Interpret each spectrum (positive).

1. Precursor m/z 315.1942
{"mz_array": [93.0693,83.0500,55.0542,197.0973,168.0926,67.0542,131.0863,91.0515,171.1151,143.0841,185.1291,229.1214,57.0328,81.0694,142.0757,183.1136,149.0959,187.1105,157.1003,147.1148,55.0745,211.1087,91.0776,197.1624], "intensity_array": [999,690,470,412,329,327,323,300,263,231,230,217,210,185,180,98,85,78,75,60,50,45,22,21], "ann": ["C7H9+","C5H7O+","C4H7+","","C13H12+•","C5H7+","C10H11+","","","","","C15H17O2+ (C5H10O lost)","C3H5O+","C6H9+","","","C10H13O+","","C12H13+","","","","",""]}
-> Ion formula C20H27O3+; adduct and structure open. Retention time: 274 s.

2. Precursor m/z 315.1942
{"mz_array": [156.0937,129.0690,162.0988,119.0860,105.0322,185.0950,188.0811,145.0982,157.0639,69.0704,161.0965,125.0600,212.1205,57.0690,81.0695,223.1442,69.0319,178.9995,171.0760,166.0738,255.1368,171.1111,311.2777,70.0179,93.0685,120.8378,78.1106,182.1070], "intensity_array": [999,957,771,660,488,448,418,410,408,371,368,347,252,245,238,217,215,206,205,189,178,164,163,87,85,64,60,57], "ann": ["C12H12+•","C10H9+","","C9H11+","","","","","C11H9O+","C5H9+","C11H13O+","C7H9O2+","C15H16O+•","C4H9+","C6H9+","","","","","","","","","","","","",""]}
-> Ion formula C20H27O3+; adduct and structure open. Retention time: 285 s.

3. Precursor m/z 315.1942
{"mz_array": [255.1735,185.0952,53.0385,157.1008,187.1114,79.0524,199.1120,55.0544,194.1046,212.1174,236.1557,121.1030,83.0488,93.0693,161.0943,159.0812,147.0785,175.1143,155.0821,197.1308,211.1417,315.1937,151.1099,209.1316,117.0694,173.0990,181.0976,273.1446], "intensity_array": [999,897,867,644,620,615,581,570,555,543,542,536,518,515,458,456,451,423,352,334,323,318,312,281,260,238,237,217], "ann": ["C18H23O+ (C2H4O2 lost)","C13H13O+","C4H5+","C12H13+","C13H15O+","","C14H15O+","C4H7+","","","C18H20+•","","C5H7O+","C7H9+","","C11H11O+","","","","","","precursor","","C16H17+","C9H9+","","",""]}
-> Ion formula C20H27O3+; adduct and structure open. Retention time: 330 s.

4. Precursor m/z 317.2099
{"mz_array": [111.0800,79.0529,191.1058,130.0769,135.0817,105.0701,71.0494,119.0848,201.1284,107.0492,121.0622,189.1233,67.0531,91.0537,121.0991,135.1170,95.0840,57.0691,163.1478,69.0694,81.0667,109.1000,187.1109,243.1686,211.1476,107.0872,147.0801,52.0522], "intensity_array": [999,646,558,533,532,410,394,373,332,317,307,284,279,265,260,243,239,236,211,200,186,180,179,168,160,153,147,123], "ann": ["C7H11O+","","C12H15O2+","C10H10+•","","C8H9+","C4H7O+","C9H11+","C14H17O+","C7H7O+","","","","C7H7+","","C10H15+","","C4H9+","C12H19+","C5H9+","","","C13H15O+","","C16H19+","","C10H11O+",""]}
-> Ion formula C20H29O3+; adduct and structure open. Retention time: 331 s.

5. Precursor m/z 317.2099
{"mz_array": [145.1016,133.1009,69.0698,109.0655,123.1154,135.0453,161.0954,91.0557,163.1096,173.0931,199.1107,195.0815,107.0842,135.0798,77.0386,163.0393,71.0481,83.0862,121.0618,117.0684,109.0996,53.0378,229.1590,209.1266,119.0849,113.0874,173.1357,215.1381], "intensity_array": [999,996,956,890,842,674,603,601,520,515,475,439,436,396,381,361,350,328,327,326,304,280,258,231,217,181,180,122], "ann": ["C11H13+","C10H13+","C5H9+","C7H9O+","","","C11H13O+","","","","","","","C9H11O+","C6H5+","C9H7O3+","","C6H11+","","","","C4H5+","C16H21O+ (C4H8O2 lost)","","C9H11+","","",""]}
-> Ion formula C20H29O3+; adduct and structure open. Retention time: 335 s.

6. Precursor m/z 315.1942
{"mz_array": [67.0542,57.0695,231.1352,147.0799,223.1445,105.0699,185.0952,203.1029,137.0591,255.1724,60.0452,187.1478,193.1023,213.1629,55.0537,159.1156,135.0784,154.0588,119.0849,178.0553,197.1317,83.0845,315.1933,157.1004,204.0900,223.1094,165.0654,219.1373], "intensity_array": [999,813,672,651,649,587,584,563,549,504,498,461,444,422,412,410,401,389,354,295,258,246,242,235,222,213,198,193], "ann": ["C5H7+","C4H9+","","C10H11O+","","C8H9+","C13H13O+","","C8H9O2+","","","C14H19+","","C16H21+","C4H7+","","","","C9H11+","","C15H17+","","precursor","C12H13+","","","","C14H19O2+ (C6H8O lost)"]}
-> Ion formula C20H27O3+; adduct and structure open. Retention time: 336 s.

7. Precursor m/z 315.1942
{"mz_array": [157.1020,105.0704,105.0342,57.0707,151.0776,163.0726,128.0625,81.0328,223.2125,161.0975,119.0870,145.1021,189.1265,195.1121,251.1789,173.0932,241.1601,107.0817,162.0669,79.0537,153.0547,155.0833,135.0808,143.0844,69.0678,123.0796,123.0444,109.0993], "intensity_array": [999,974,936,879,713,630,510,501,480,442,398,380,369,343,340,313,309,306,305,300,282,274,253,245,241,230,228,205], "ann": ["C12H13+","C8H9+","C7H5O+","C4H9+","","","C10H8+•","C5H5O+","","","","C11H13+","C13H17O+","","C19H23+ (CH2O2 + H2O lost)","","","","C10H10O2+•","C6H7+","C8H9O3+","","C9H11O+","","","C8H11O+","C7H7O2+",""]}
-> Ion formula C20H27O3+; adduct and structure open. Retention time: 336 s.

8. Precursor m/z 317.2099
{"mz_array": [147.1170,159.1150,55.0535,105.0704,135.1173,167.0840,107.0859,107.0481,171.1175,257.0818,95.0852,201.0538,93.0691,158.0702,213.1266,156.0940,97.0247,77.0384,145.1004,135.0787,266.1668,196.1212,91.0530,109.1009,211.9076,263.1784,95.0511,215.1075], "intensity_array": [999,889,845,770,607,532,498,447,446,432,421,417,413,405,386,383,360,332,323,291,287,275,264,235,214,201,201,191], "ann": ["C11H15+","","C4H7+","C8H9+","C10H15+","","C8H11+","","C13H15+","","C7H11+","","C7H9+","","C15H17O+","C12H12+•","","C6H5+","C11H13+","","C19H22O+•","","","C8H13+","","C20H23+ (3 H2O lost)","","C14H15O2+"]}
-> Ion formula C20H29O3+; adduct and structure open. Retention time: 350 s.

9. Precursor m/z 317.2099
{"mz_array": [121.1009,133.1012,105.0683,123.1172,147.1173,69.0336,69.0700,209.1295,163.1463,198.1384,57.0331,107.0476,177.0556,135.0812,109.0670,169.1225,135.0447,97.0656,59.0495,175.1107,227.1819,161.0932,79.0527,213.1277,93.0710,145.0639,195.1053,95.0462], "intensity_array": [999,917,725,583,470,456,452,437,370,370,349,323,321,315,302,295,291,276,273,266,263,259,240,226,214,165,154,132], "ann": ["C9H13+","C10H13+","","C9H15+","C11H15+","C4H5O+","C5H9+","","","","C3H5O+","","C10H9O3+","C9H11O+","","C10H17O2+","C8H7O2+","C6H9O+","C3H7O+","","","","","C15H17O+","","C10H9O+","",""]}
-> Ion formula C20H29O3+; adduct and structure open. Retention time: 352 s.
Ranked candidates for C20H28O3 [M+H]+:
  hydroxyretinoate, CC(C=CC1=C(C)C(O)CCC1(C)C)=CC=CC(C)=CC(=O)O (0.19)
  C=C1C(=O)C23CCC4C(C)(C(=O)O)CCCC4(C)C2CCC1C3 (0.12)
  Spongia-13(16),14-dien-19-oic acid, CC1(C(=O)O)CCCC2(C)C1CCC1(C)c3cocc3CCC12 (0.11)
  not listed (0.58)

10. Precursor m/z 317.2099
{"mz_array": [81.0709,157.0994,215.1440,95.0849,211.1109,107.0851,181.0970,119.0827,133.1013,221.1325,183.1164,159.1175,213.1622,153.1277,211.7689,128.0613,83.0476,69.0696,55.0161,131.0823,169.1013,108.0561,212.1275,67.0516,197.1321,135.0774,77.0369,165.0923], "intensity_array": [999,973,829,781,744,741,720,663,638,631,623,584,519,505,465,443,442,438,422,408,395,383,376,373,366,365,339,331], "ann": ["C6H9+","","C15H19O+","C7H11+","","C8H11+","","","C10H13+","C17H17+ (C3H12O3 lost)","C14H15+","C12H15+","","C10H17O+","","C10H8+•","","C5H9+","","","C13H13+","C7H8O+•","","","C15H17+","","",""]}
-> Ion formula C20H29O3+; adduct and structure open. Retention time: 359 s.

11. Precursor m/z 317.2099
{"mz_array": [69.0700,173.0942,175.1120,107.0485,81.0705,211.1467,187.1117,67.0544,119.0848,147.1164,213.1237,223.1450,121.0673,131.0860,189.0888,183.1174,171.1137,191.1435,199.1426,107.0842,115.0534,213.1623,125.0935,77.0356,155.0843,253.1959,224.1160,203.1059], "intensity_array": [999,620,552,532,517,485,456,377,372,358,349,343,332,328,326,310,279,274,268,232,229,228,227,201,200,191,189,187], "ann": ["C5H9+","","C12H15O+","C7H7O+","C6H9+","","C13H15O+","C5H7+","C9H11+","C11H15+","","","","C10H11+","","C14H15+","","C13H19O+","","","C9H7+","","","","","C19H25+ (CH2O2 + H2O lost)","","C13H15O2+"]}
-> Ion formula C20H29O3+; adduct and structure open. Retention time: 360 s.

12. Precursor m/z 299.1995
{"mz_array": [183.1162,91.0566,189.0909,169.1006,211.1474,239.1432,93.0694,155.0844,171.1132,195.1165,213.1661,81.0683,147.0816,107.0466,143.0873,67.0544,79.0524,225.1624,197.1296,123.0785,105.0690,77.0379,173.0970,168.0970,207.1149,170.0724,109.0652,189.1253], "intensity_array": [999,546,546,501,461,380,374,312,312,303,290,287,284,278,261,252,236,235,227,223,213,212,183,170,164,156,153,140], "ann": ["C14H15+","","C12H13O2+","C13H13+","C16H19+ (C4H8O2 lost)","C17H19O+ (C3H8O lost)","C7H9+","","","C15H15+","","","","","","C5H7+","","","","","C8H9+","C6H5+","C12H13O+","","","C12H10O+•","C7H9O+",""]}
-> Ion formula C20H27O2+; adduct and structure open. Retention time: 360 s.

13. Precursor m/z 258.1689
{"mz_array": [107.0849,67.0535,195.1391,57.0695,159.1159,135.1166,149.0579,55.0547,177.1273,161.1293,105.0678,77.0363,97.0649,205.1203,133.0985,93.0682,144.0952,69.0708,115.0572,107.0480,99.0438,85.0628,81.0699,123.0795,149.1310,179.1404,119.0884,67.0774], "intensity_array": [999,764,726,681,566,564,431,429,375,313,311,296,270,265,265,216,212,207,195,188,172,157,150,142,135,110,76,53], "ann": ["C8H11+","C5H7+","","C4H9+","C12H15+ (CH9NO4 lost)","C10H15+","","C4H7+","C12H17O+ (CH7NO3 lost)","","","","C6H9O+","","","","","C5H9+","","","C5H7O2+","","C6H9+","","","","",""]}
-> Ion formula C13H24NO4+; adduct and structure open. Retention time: 370 s.

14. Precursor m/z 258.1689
{"mz_array": [177.1281,107.0857,133.1007,67.0545,135.1155,195.1372,121.1017,69.0690,119.0846,107.0464,75.0245,144.0927,93.0693,105.0708,131.0859,121.0669,168.0900,65.0384,99.0445,159.1165,125.0943,223.1724,205.1191,95.0849,97.0623,170.1034,149.1314,177.1639], "intensity_array": [999,583,427,382,315,298,298,291,262,254,242,238,237,233,232,230,203,195,177,157,143,134,133,129,115,107,84,75], "ann": ["C12H17O+ (CH7NO3 lost)","C8H11+","C10H13+","C5H7+","","C12H19O2+ (CH5NO2 lost)","C9H13+","C5H9+","","","","C11H12+•","C7H9+","C8H9+","C10H11+","","","C5H5+","C5H7O2+","C12H15+ (CH9NO4 lost)","","","","C7H11+","","","",""]}
-> C13H24NO4+; most likely C13H20O4 as [M+NH4]+. No structure assigned. Retention time: 372 s.

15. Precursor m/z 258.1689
{"mz_array": [81.0696,135.1160,177.1283,107.0861,159.1160,95.0850,55.0552,131.0832,133.0997,57.0692,158.0688,115.0741,161.0936,205.1217,121.0604,180.0868,71.0476,111.0796,97.0645,144.0937,195.1323,146.0620,105.0692,77.0381,98.1110,161.1317,135.0827,93.0685], "intensity_array": [999,744,681,521,391,384,383,310,266,252,216,201,186,182,173,166,162,131,127,117,105,104,97,96,92,87,53,37], "ann": ["C6H9+","C10H15+","C12H17O+ (CH7NO3 lost)","C8H11+","C12H15+ (CH9NO4 lost)","C7H11+","C4H7+","","","C4H9+","","","","C13H17O2+ (2 H2O + NH3 lost)","","","","C7H11O+","C6H9O+","C11H12+•","","","C8H9+","C6H5+","","C12H17+ (CH7NO4 lost)","",""]}
-> C13H24NO4+; most likely C13H20O4 as [M+NH4]+. No structure assigned. Retention time: 375 s.

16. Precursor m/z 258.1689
{"mz_array": [177.1268,135.1161,159.1167,93.0694,133.1012,107.0843,69.0693,81.0694,97.0627,135.0818,55.0544,139.0741,145.1010,119.0845,71.0476,195.1381,57.0692,147.0771,97.0270,123.1180,67.0536,125.0578,76.0280,173.0571,173.0962], "intensity_array": [999,627,529,497,371,346,262,222,198,197,165,159,156,149,144,141,132,130,105,102,93,86,73,59,23], "ann": ["C12H17O+ (CH7NO3 lost)","C10H15+","C12H15+ (CH9NO4 lost)","C7H9+","C10H13+","","C5H9+","C6H9+","","","C4H7+","","C11H13+","","","C12H19O2+ (CH5NO2 lost)","C4H9+","","","","C5H7+","","","",""]}
-> C13H24NO4+; most likely C13H20O4 as [M+NH4]+. No structure assigned. Retention time: 376 s.

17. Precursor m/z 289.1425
{"mz_array": [243.1371,183.1164,187.0750,137.0597,211.1104,185.0962,69.0695,214.1000,213.0526,143.0834,193.1010,161.0595,184.0875,183.0793,168.0939,228.1143,144.0548,105.0697,93.0680,172.0509,224.0802,212.0823,197.0560,145.0989,181.1001,213.0879,169.0598,100.9149], "intensity_array": [999,838,792,651,643,410,408,391,382,349,344,298,266,261,245,233,230,229,222,201,189,186,163,148,143,138,135,126], "ann": ["C16H19O2+ (CH2O2 lost)","C14H15+","C12H11O2+","C8H9O2+","","C13H13O+","C5H9+","","","","C15H13+ (C2H8O4 lost)","C10H9O2+","C13H12O+•","","C13H12+•","C15H16O2+•","","C8H9+","","","","","","","","","",""]}
-> Ion formula C17H21O4+; adduct and structure open. Retention time: 376 s.

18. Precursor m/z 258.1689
{"mz_array": [135.1169,133.1014,159.1172,69.0701,177.1271,93.0709,105.0716,117.0712,127.0747,81.0688,107.0854,161.1334,149.0950,95.0861,131.0835,121.1016,123.0458,99.0451,195.1397,119.0828,55.0171,71.0498,123.0789,223.1331,135.0806,209.0979,109.1013,169.8222], "intensity_array": [999,723,652,316,276,265,228,220,205,205,199,165,159,154,148,132,124,118,113,106,91,91,90,87,70,61,53,51], "ann": ["C10H15+","C10H13+","C12H15+ (CH9NO4 lost)","C5H9+","C12H17O+ (CH7NO3 lost)","C7H9+","","","C7H11O2+","","C8H11+","C12H17+ (CH7NO4 lost)","","C7H11+","","C9H13+","","C5H7O2+","","","C3H3O+","C4H7O+","","C13H19O3+ (H2O + NH3 lost)","C9H11O+","","C8H13+",""]}
-> C13H24NO4+; most likely C13H20O4 as [M+NH4]+. No structure assigned. Retention time: 377 s.

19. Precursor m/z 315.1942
{"mz_array": [145.1019,107.0860,171.1164,95.0858,255.1757,142.0780,137.0585,185.0961,143.0846,157.1014,205.1024,201.0915,170.1094,212.1245,69.0328,229.1231,171.0815,228.1473,119.0838,210.1448,189.0859,211.1475,208.1273,223.1110,163.1132,150.8242,157.0634,135.0799], "intensity_array": [999,998,873,798,756,741,598,591,589,510,479,475,447,430,404,384,350,346,333,288,270,270,261,249,247,240,220,204], "ann": ["C11H13+","C8H11+","C13H15+","C7H11+","","C11H10+•","","C13H13O+","C11H11+","C12H13+","","C13H13O2+","C13H14+•","","C4H5O+","C15H17O2+ (C5H10O lost)","C12H11O+","","","","","C16H19+","","","","","","C9H11O+"]}
-> Ion formula C20H27O3+; adduct and structure open. Retention time: 377 s.
Ranked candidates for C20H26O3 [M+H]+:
  Momilactone A, C=CC1(C)CCC2C(=CC3OC(=O)C4(C)C(=O)CCC2(C)C34)C1 (0.14)
  not listed (0.86)

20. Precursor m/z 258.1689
{"mz_array": [135.1166,177.1266,159.1179,123.0805,81.0696,119.0858,55.0544,133.1006,95.0855,57.0692,79.0534,135.0783,93.0691,83.0480,195.1377,161.1301,67.0542,97.0646,123.1158,153.0515,223.1329,83.0864,91.0552,149.1323,145.0990,181.1191,115.0744,121.0979], "intensity_array": [999,650,567,288,287,282,274,253,245,243,205,198,188,185,162,152,145,115,105,102,93,92,88,87,86,85,74,72], "ann": ["C10H15+","C12H17O+ (CH7NO3 lost)","","C8H11O+","C6H9+","C9H11+","C4H7+","C10H13+","C7H11+","C4H9+","C6H7+","","C7H9+","","C12H19O2+ (CH5NO2 lost)","","C5H7+","C6H9O+","","","C13H19O3+ (H2O + NH3 lost)","C6H11+","C7H7+","C11H17+","","","C6H11O2+",""]}
-> C13H24NO4+; most likely C13H20O4 as [M+NH4]+. No structure assigned. Retention time: 379 s.

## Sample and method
Organism: Sandwithia guyanensis
Instrument: 6520 Quadrupole Time-of-Flight LC/MS
Preparation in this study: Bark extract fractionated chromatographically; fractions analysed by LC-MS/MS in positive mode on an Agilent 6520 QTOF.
Material: bark
Fraction: F9
Data set: Sandwithia guyanensis extract and fractions
